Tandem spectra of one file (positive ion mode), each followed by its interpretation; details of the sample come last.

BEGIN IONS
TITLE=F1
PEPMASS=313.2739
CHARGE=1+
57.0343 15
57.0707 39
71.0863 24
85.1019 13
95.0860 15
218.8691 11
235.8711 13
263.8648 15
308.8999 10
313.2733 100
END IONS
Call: Fragment formulas: 95.0860 C7H11+, 85.1019 C6H13+, 71.0863 C5H11+, 57.0707 C4H9+, 57.0343 C3H5O+. Ion formula C19H37O3+; adduct and structure open. Confidence 1.00. Retention time: 3 s.

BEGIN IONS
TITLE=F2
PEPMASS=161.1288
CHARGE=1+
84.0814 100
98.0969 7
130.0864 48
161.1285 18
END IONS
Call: Losses: CH5N (methylamine) to 130.0864. N-Methyllysine, C7H16N2O2, [M+H]+, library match (level 2). SMILES CNCCCCC(N)C(=O)O. Retention time: 50 s.

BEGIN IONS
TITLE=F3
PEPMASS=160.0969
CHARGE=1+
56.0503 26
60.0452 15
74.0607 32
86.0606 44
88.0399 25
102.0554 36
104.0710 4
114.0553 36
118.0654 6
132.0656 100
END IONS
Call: Fragments: 132.0656 C5H10NO3+, 114.0553 C5H8NO2+, 102.0554 C4H8NO2+, 86.0606 C4H8NO+, 74.0607 C3H8NO+, 56.0503 C3H6N+. Ion formula C7H14NO3+; adduct and structure open. Confidence 0.99. Retention time: 67 s.

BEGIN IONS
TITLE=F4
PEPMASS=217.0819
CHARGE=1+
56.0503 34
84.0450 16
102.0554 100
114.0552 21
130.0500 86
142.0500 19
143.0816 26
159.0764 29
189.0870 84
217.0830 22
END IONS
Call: Ion formula C8H13N2O5+; adduct and structure open. Confidence 1.00. Retention time: 69 s.

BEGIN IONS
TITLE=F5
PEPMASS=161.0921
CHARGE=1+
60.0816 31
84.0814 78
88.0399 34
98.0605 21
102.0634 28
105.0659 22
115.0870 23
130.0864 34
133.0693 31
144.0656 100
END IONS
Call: Fragments: 144.0656 C6H10NO3+, 88.0399 C3H6NO2+, 84.0814 C5H10N+. Likely formula C6H12N2O3 ([M+H]+, ion C6H13N2O3+). Confidence 0.76. Retention time: 69 s.
Ranked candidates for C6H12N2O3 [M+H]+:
  2-amino-3-(propanoylamino)propanoic acid, CCC(=O)NCC(N)C(=O)O (0.14)
  CCC(=O)NC(CN)C(=O)O (in silico) (0.11)
  something else (0.75)

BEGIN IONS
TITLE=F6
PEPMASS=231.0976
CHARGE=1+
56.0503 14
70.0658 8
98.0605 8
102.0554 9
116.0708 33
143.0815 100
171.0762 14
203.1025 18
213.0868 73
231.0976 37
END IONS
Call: Peaks explained: 213.0868 C9H13N2O4+, 143.0815 C6H11N2O2+, 116.0708 C5H10NO2+. Likely formula C9H14N2O5 ([M+H]+, ion C9H15N2O5+). Class: Carboxylic acids and derivatives. Confidence 0.96. Retention time: 72 s.

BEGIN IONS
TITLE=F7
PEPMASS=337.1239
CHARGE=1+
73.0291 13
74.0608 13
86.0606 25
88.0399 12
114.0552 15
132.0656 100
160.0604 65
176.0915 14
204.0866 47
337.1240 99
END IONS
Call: Main product ions: 160.0604 C6H10NO4+, 132.0656 C5H10NO3+. Likely formula C12H20N2O9 ([M+H]+, ion C12H21N2O9+). Confidence 0.99. Retention time: 80 s.
Ranked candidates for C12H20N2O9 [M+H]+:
  O=C(O)CN(CCOCCN(CC(=O)O)CC(=O)O)CC(=O)O (0.30)
  O=C(O)CN(CCN(CC(=O)O)CC(=O)OCCO)CC(=O)O (0.18)
  something else (0.52)

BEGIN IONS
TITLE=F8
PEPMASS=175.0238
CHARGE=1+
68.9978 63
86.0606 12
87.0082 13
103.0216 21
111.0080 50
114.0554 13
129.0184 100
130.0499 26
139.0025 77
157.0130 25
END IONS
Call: Assigned ions: 157.0130 C6H5O5+, 129.0184 C5H5O4+, 111.0080 C5H3O3+, 87.0082 C3H3O3+, 68.9978 C3HO2+. Ion formula C6H7O6+; adduct and structure open. Class: Carboxylic acids and derivatives. Possibly formed in the source. Confidence 1.00. Retention time: 80 s.

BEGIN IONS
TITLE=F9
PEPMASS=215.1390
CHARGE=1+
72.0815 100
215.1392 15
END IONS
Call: Likely formula C10H18N2O3 ([M+H]+, ion C10H19N2O3+). Confidence 0.91. Retention time: 86 s.

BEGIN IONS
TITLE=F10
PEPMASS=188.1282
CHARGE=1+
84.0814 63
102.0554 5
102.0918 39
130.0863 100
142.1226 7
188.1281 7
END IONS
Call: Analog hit: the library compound | CCC(C)C(NC(C)CC(C)=O)C(=O)O | [M+H]+ | delta -28.0313 | -C2H4. 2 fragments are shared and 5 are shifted. Likely C9H17NO3, observed as [M+H]+. Treat the relationship as a lead only. Retention time: 91 s.

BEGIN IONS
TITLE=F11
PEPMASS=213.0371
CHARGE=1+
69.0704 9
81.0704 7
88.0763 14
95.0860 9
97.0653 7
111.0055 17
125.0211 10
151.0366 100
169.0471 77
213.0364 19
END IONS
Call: Fragment formulas: 169.0471 C6H10NaO4+, 151.0366 C6H8NaO3+, 125.0211 C4H6NaO3+, 111.0055 C3H4NaO3+. Likely formula C7H10O6 ([M+Na]+, ion C7H10NaO6+). Confidence 0.97. Retention time: 108 s.
Ranked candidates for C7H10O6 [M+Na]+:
  O=C(O)CC(=O)CC(O)CC(=O)O (in silico) (0.11)
  CC(=O)C(C(=O)O)C(O)CC(=O)O (in silico) (0.03)
  5-hydroxy-6-methoxy-3,6-dioxohexanoic acid, COC(=O)C(O)CC(=O)CC(=O)O (0.03)
  something else (0.83)

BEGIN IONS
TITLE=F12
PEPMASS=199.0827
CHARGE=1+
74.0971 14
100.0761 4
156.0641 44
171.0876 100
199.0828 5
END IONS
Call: Peaks explained: 171.0876 C6H11N4O2+, 100.0761 C5H10NO+. Likely formula C7H10N4O3 ([M+H]+, ion C7H11N4O3+). Confidence 0.98. Retention time: 120 s.
Ranked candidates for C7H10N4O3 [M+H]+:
  6-Amino-5-(N-methylformylamino)-1-methyluracil, CN(C=O)c1c(N)n(C)c(=O)[nH]c1=O (0.19)
  something else (0.81)

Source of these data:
Organism or sample type: Homo sapiens
Study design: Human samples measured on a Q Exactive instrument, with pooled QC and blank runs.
Sample: method: Q Exactive
Study: data grenoble-08-06-2020-blabla
Keywords: chu
